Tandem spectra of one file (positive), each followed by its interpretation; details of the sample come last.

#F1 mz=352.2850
HIGH [above 33% of base peak] at m/z 281.2259 [C21H29+ loss of H9NO3]; 299.2361 [C21H31O+ loss of 2 H2O + NH3]; 317.2474 [C21H33O2+ loss of H2O + NH3].
MID [8-33%] at m/z 81.0700 [C6H9+]; 85.0649 [C5H9O+]; 95.0855 [C7H11+]; 107.0855 [C8H11+]; 109.1011 [C8H13+]; 121.1012; 123.1168 [C9H15+]; 133.1012; 135.1168 [C10H15+]; 145.1012 [C11H13+]; 147.1169 [C11H15+]; 149.1325 [C11H17+]; 151.1118 [C10H15O+]; 159.1169 [C12H15+]; 161.1325 [C12H17+]; 173.1325 [C13H17+]; 185.1323 [C14H17+]; 187.1481 [C14H19+]; 199.1481; 211.1483; 273.2207 [C19H29O+ loss of C2H9NO2]; 282.2292; 300.2396; 318.2505; 335.2242; 352.2843 [precursor].
LOW [below 8%] at m/z 93.0699 [C7H9+]; 119.0856 [C9H11+]; 127.0754 [C7H11O2+]; 131.0856 [C10H11+]; 157.1012 [C12H13+]; 191.1430 [C13H19O+]; 225.1642.
What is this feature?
C21H38NO3+; most likely C21H34O3 as [M+NH4]+. No structure assigned. Likely class: Steroids and steroid derivatives. Confidence 0.93. Eluted at 4.2 min.
Possible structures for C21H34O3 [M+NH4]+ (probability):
- 5alpha-pregnan-3alpha,11beta-diol-20-one, CC(=O)C1CCC2C3CCC4CC(O)CCC4(C)C3C(O)CC12C 0.14
- CC(=O)C1CCC2C3CC(O)C4CC(O)CCC4(C)C3CCC12C 0.10
- 3alpha,12alpha-Dihydroxy-5beta-pregnan-20-one, CC(=O)C1CCC2C3CCC4CC(O)CCC4(C)C3CC(O)C12C 0.04
- CC(=O)C1(O)CCC2C3CCC4CC(O)CCC4(C)C3CCC21C 0.04
- none of these 0.68

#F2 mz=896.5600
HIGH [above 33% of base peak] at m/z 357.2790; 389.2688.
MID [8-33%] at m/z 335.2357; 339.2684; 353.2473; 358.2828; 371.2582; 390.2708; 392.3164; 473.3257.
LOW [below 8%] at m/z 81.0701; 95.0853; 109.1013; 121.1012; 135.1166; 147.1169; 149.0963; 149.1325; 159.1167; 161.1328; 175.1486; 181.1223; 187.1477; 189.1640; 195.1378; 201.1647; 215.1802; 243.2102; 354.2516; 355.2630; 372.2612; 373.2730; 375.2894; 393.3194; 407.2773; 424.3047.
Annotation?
Not annotated. Eluted at 4.3 min.

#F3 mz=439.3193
HIGH [above 33% of base peak] at m/z 81.0700 [C6H9+]; 95.0855 [C7H11+]; 107.0855 [C8H11+]; 109.1012 [C8H13+]; 119.0855 [C9H11+]; 121.1011; 133.1012; 135.1168 [C10H15+]; 145.1011 [C11H13+]; 147.1168 [C11H15+]; 159.1169 [C12H15+]; 161.1326 [C12H17+]; 163.1482 [C12H19+]; 171.1169 [C13H15+]; 173.1325 [C13H17+]; 175.1482 [C13H19+]; 187.1481 [C14H19+]; 189.1639 [C14H21+]; 199.1481 [C15H19+]; 201.1638 [C15H21+]; 227.1794 [C17H23+]; 233.1536; 439.3199 [precursor].
MID [8-33%] at m/z 93.0699 [C7H9+]; 105.0699 [C8H9+]; 131.0854 [C10H11+]; 149.0961; 149.1325 [C11H17+]; 185.1325 [C14H17+]; 188.1516; 213.1641 [C16H21+]; 219.1381; 243.2112 [C18H27+]; 273.1844; 393.3153 [C28H41O+ loss of CH2O2]; 421.3090 [C29H41O2+ loss of H2O].
Best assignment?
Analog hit: 3-Hydroxy-11-ursen-28,13-olide | CC1CCC23CCC4(C)C5(C)CCC6C(C)(C)C(O)CCC6(C)C5C=CC4(OC2=O)C3C1C | [M+H]+ | delta -16.0313 | -CH4. Ion C29H43O3+, neutral C29H42O3. The link is tentative. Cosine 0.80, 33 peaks. Eluted at 4.3 min.

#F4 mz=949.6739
HIGH [above 33% of base peak] at m/z 95.0856 [C7H11+]; 145.1011 [C11H13+]; 163.1480 [C12H19+]; 173.1325 [C13H17+]; 175.1481 [C13H19+]; 187.1481 [C14H19+]; 193.1586 [C13H21O+]; 199.1478 [C15H19+]; 201.1636 [C15H21+]; 233.1536 [C15H21O2+]; 247.1691 [C16H23O2+]; 421.3101 [C29H41O2+]; 439.3205 [C29H43O3+]; 457.3312 [C29H45O4+].
MID [8-33%] at m/z 81.0700 [C6H9+]; 107.0856 [C8H11+]; 119.0855 [C9H11+]; 121.1011; 131.0853 [C10H11+]; 133.1011; 147.1168 [C11H15+]; 149.1322 [C11H17+]; 159.1169 [C12H15+]; 161.1323 [C12H17+]; 185.1325 [C14H17+]; 189.1638 [C14H21+]; 191.1431 [C13H19O+]; 203.1792 [C15H23+]; 205.1584 [C14H21O+]; 213.1639 [C16H21+]; 219.1383 [C14H19O2+]; 221.1539 [C14H21O2+]; 227.1791 [C17H23+]; 393.3161 [C28H41O+]; 422.3134; 475.3396 [C29H47O5+].
What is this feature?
Ion formula C58H93O10+; adduct and structure open. Confidence 0.93. Eluted at 4.3 min.

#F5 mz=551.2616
HIGH [above 33% of base peak] at m/z 453.2971 [C27H42NaO4+ loss of H2O4S]; 471.3077 [C27H44NaO5+ loss of SO3].
MID [8-33%] at m/z 454.3006; 472.3110.
LOW [below 8%] at m/z 81.0694; 95.0856; 107.0855; 109.1004; 133.1004; 407.2357; 415.3160; 425.0984; 511.3506.
Best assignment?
C27H44NaO8S+; most likely C27H44O8S as [M+Na]+. No structure assigned. Confidence 0.91. Eluted at 4.3 min.

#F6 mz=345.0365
HIGH [above 33% of base peak] at m/z 258.0039 [C13H8NOS2+ loss of C3H5NO2]; 299.0301 [C15H11N2OS2+ loss of CH2O2]; 345.0363 [precursor].
MID [8-33%] at m/z 58.9955 [C2H3S+]; 241.0429 [C13H9N2OS+]; 300.0334.
LOW [below 8%] at m/z 67.0546; 69.0702; 79.0544; 81.0700; 83.0857; 86.9900 [C3H3OS+]; 93.0697; 95.0855; 105.0006 [C3H5O2S+]; 105.0697; 107.0856; 109.1010; 119.0855; 121.1011; 123.1167; 125.0963; 133.1011; 135.1169; 147.1167; 149.1324; 159.1167; 241.1354; 242.0458; 259.0073; 267.0583; 272.1352; 276.2032; 277.2146; 294.2142.
Which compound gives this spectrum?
C16H13N2O3S2+; most likely C16H12N2O3S2 as [M+H]+. No structure assigned. Confidence 0.92. Eluted at 4.3 min.
Possible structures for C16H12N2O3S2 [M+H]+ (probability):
- O=C(O)C1CSC(C2=NC3=CC(C=c4cc(O)ccc4=C3)S2)=N1 0.08
- COc1ccc2c(ccc3nc(C4=NC(C(=O)O)CS4)sc32)c1 (in silico) 0.05
- none of these 0.87

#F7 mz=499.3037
HIGH [above 33% of base peak] at m/z 81.0701 [C6H9+]; 93.0699 [C7H9+]; 95.0855 [C7H11+]; 105.0699 [C8H9+]; 107.0855 [C8H11+]; 109.1012 [C8H13+]; 119.0855 [C9H11+]; 121.1012; 133.1012; 135.1167 [C10H15+]; 145.1013 [C11H13+]; 147.1168 [C11H15+]; 159.1169 [C12H15+]; 161.1327 [C12H17+]; 162.0551; 173.1325 [C13H17+]; 175.1480 [C13H19+]; 187.1481 [C14H19+]; 191.1430 [C13H19O+]; 208.0607; 215.1434 [C15H19O+]; 217.1590 [C15H21O+]; 233.1534 [C15H21O2+]; 453.3005 [C29H41O4+ loss of CH2O2]; 481.2945 [C30H41O5+ loss of H2O].
MID [8-33%] at m/z 123.0803 [C8H11O+]; 149.0964 [C10H13O+]; 157.1014 [C12H13+]; 171.1170 [C13H15+]; 189.1640 [C14H21+]; 201.1275 [C14H17O+]; 203.1432 [C14H19O+]; 219.1384 [C14H19O2+]; 221.1540 [C14H21O2+]; 435.2882 [C29H39O3+ loss of CH2O2 + H2O]; 463.2838 [C30H39O4+ loss of 2 H2O].
Annotation?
Ion formula C30H43O6+; adduct and structure open. Confidence 1.00. Eluted at 4.4 min.

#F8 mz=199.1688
HIGH [above 33% of base peak] at m/z 57.0340 [C3H5O+].
MID [8-33%] at m/z 75.0443 [C3H7O2+]; 109.1012 [C8H13+ loss of C4H10O2]; 123.1168 [C9H15+ loss of C3H8O2].
LOW [below 8%] at m/z 55.0547; 58.0373; 67.0546 [C5H7+]; 69.0703 [C5H9+]; 74.0967; 81.0700 [C6H9+]; 83.0857; 85.0650 [C5H9O+]; 93.0700; 95.0855; 107.0854 [C8H11+ loss of C4H12O2]; 121.1012; 125.0024; 128.9508; 146.9612; 163.1482 [C12H19+ loss of 2 H2O]; 181.1588 [C12H21O+ loss of H2O].
What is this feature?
Ion formula C12H23O2+; adduct and structure open. Confidence 1.00. Eluted at 4.4 min.

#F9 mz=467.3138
HIGH [above 33% of base peak] at m/z 95.0855 [C7H11+]; 145.1012 [C11H13+]; 159.1168 [C12H15+]; 173.1325 [C13H17+]; 397.3102 [C27H41O2+ loss of C3H2O2]; 413.3051 [C27H41O3+ loss of C3H2O]; 414.3082.
MID [8-33%] at m/z 81.0700 [C6H9+]; 93.0700 [C7H9+]; 97.1011 [C7H13+]; 105.0699 [C8H9+]; 107.0855 [C8H11+]; 109.1012 [C8H13+]; 119.0855 [C9H11+]; 121.1011; 133.1012; 135.1168 [C10H15+]; 147.1167 [C11H15+]; 157.1010 [C12H13+]; 161.1325 [C12H17+]; 171.1169 [C13H15+]; 175.1482 [C13H19+]; 185.1327 [C14H17+]; 187.1480 [C14H19+]; 199.1479 [C15H19+]; 201.1636 [C15H21+]; 213.1636 [C16H21+]; 221.1531 [C14H21O2+]; 271.2050 [C19H27O+]; 343.1655; 344.1736; 395.2946 [C27H39O2+ loss of C3H4O2]; 415.3190; 421.3102 [C29H41O2+ loss of CH2O2]; 449.3031 [C30H41O3+ loss of H2O]; 467.3163 [precursor].
What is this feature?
Ion formula C30H43O4+; adduct and structure open. Confidence 1.00. Eluted at 4.4 min.

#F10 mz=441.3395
HIGH [above 33% of base peak] at m/z 81.0700 [C6H9+]; 93.0699 [C7H9+]; 95.0855 [C7H11+]; 107.0855 [C8H11+]; 109.1011 [C8H13+]; 119.0855 [C9H11+]; 121.1011; 133.1011; 135.1167 [C10H15+]; 145.1012 [C11H13+]; 147.1168 [C11H15+]; 149.0961 [C10H13O+]; 149.1324 [C11H17+]; 159.1169 [C12H15+]; 161.1325 [C12H17+]; 163.1481 [C12H19+]; 171.1167 [C13H15+]; 173.1325 [C13H17+]; 175.1481 [C13H19+]; 187.1479 [C14H19+]; 189.1273 [C13H17O+]; 189.1635 [C14H21+]; 199.1481 [C15H19+]; 201.1635 [C15H21+]; 205.1586 [C14H21O+]; 423.3256 [C29H43O2+ loss of H2O]; 441.3370 [precursor].
MID [8-33%] at m/z 97.0648 [C6H9O+]; 105.0699 [C8H9+]; 131.0855 [C10H11+]; 157.1012 [C12H13+]; 183.1169 [C14H15+]; 185.1323 [C14H17+]; 193.1585 [C13H21O+]; 211.1479 [C16H19+]; 247.1691 [C16H23O2+].
Which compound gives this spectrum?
Ion formula C29H45O3+; adduct and structure open. Confidence 0.99. Eluted at 4.5 min.

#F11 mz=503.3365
HIGH [above 33% of base peak] at m/z 81.0700 [C6H9+]; 93.0700 [C7H9+]; 95.0855 [C7H11+]; 105.0699 [C8H9+]; 107.0855 [C8H11+]; 109.1012 [C8H13+]; 111.0804 [C7H11O+]; 119.0856 [C9H11+]; 121.1012; 133.1011; 135.1167 [C10H15+]; 145.1012 [C11H13+]; 147.1167 [C11H15+]; 149.1324 [C11H17+]; 157.1008 [C12H13+]; 159.1170 [C12H15+]; 161.1324 [C12H17+]; 171.1166 [C13H15+]; 173.1324 [C13H17+]; 175.1482 [C13H19+]; 185.1324 [C14H17+]; 187.1479 [C14H19+]; 199.1485 [C15H19+]; 201.1637 [C15H21+]; 221.1532 [C14H21O2+]; 449.3042 [C30H41O3+ loss of 3 H2O]; 467.3158 [C30H43O4+ loss of 2 H2O]; 469.2918.
MID [8-33%] at m/z 123.1169 [C9H15+]; 131.0855 [C10H11+]; 149.0964 [C10H13O+]; 203.1433 [C14H19O+]; 421.3108 [C29H41O2+ loss of CH6O4]; 451.2828 [C29H39O4+ loss of CH8O2]; 468.3216; 503.3304.
What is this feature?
C30H47O6+; most likely C30H46O6 as [M+H]+. No structure assigned. Confidence 0.83. Eluted at 4.5 min.

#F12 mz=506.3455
HIGH [above 33% of base peak] at m/z 69.0702 [C5H9+]; 81.0701 [C6H9+]; 93.0698 [C7H9+]; 95.0855 [C7H11+]; 97.0647 [C6H9O+]; 105.0697 [C8H9+]; 107.0855 [C8H11+]; 109.1012 [C8H13+]; 111.0806 [C7H11O+]; 119.0855 [C9H11+]; 121.1010; 123.1165 [C9H15+]; 125.0961 [C8H13O+]; 127.1117 [C8H15O+]; 133.1010; 135.1168 [C10H15+]; 145.1010 [C11H13+]; 147.1169 [C11H15+]; 149.0959 [C10H13O+]; 149.1327 [C11H17+]; 159.1169 [C12H15+]; 161.1327 [C12H17+]; 163.1482 [C12H19+]; 171.1170 [C13H15+]; 173.1323 [C13H17+]; 175.1487 [C13H19+]; 177.1639 [C13H21+]; 185.1329 [C14H17+]; 187.1482 [C14H19+]; 189.1638 [C14H21+]; 191.1428 [C13H19O+]; 201.1630 [C15H21+]; 209.1528 [C13H21O2+]; 355.2621 [C24H35O2+]; 373.2742 [C24H37O3+]; 489.3235 [C29H45O6+ loss of NH3].
Annotation?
Formula only (level 4): ion C29H48NO6+; adduct uncertain. Eluted at 4.5 min.

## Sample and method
Sample origin: Mus musculus
Mass spectrometer: Q Exactive
Preparation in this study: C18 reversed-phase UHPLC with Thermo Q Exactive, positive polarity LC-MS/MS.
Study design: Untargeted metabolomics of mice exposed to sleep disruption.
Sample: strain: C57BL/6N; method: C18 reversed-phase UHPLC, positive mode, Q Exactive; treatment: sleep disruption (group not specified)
Data set: ONR MouseStudy
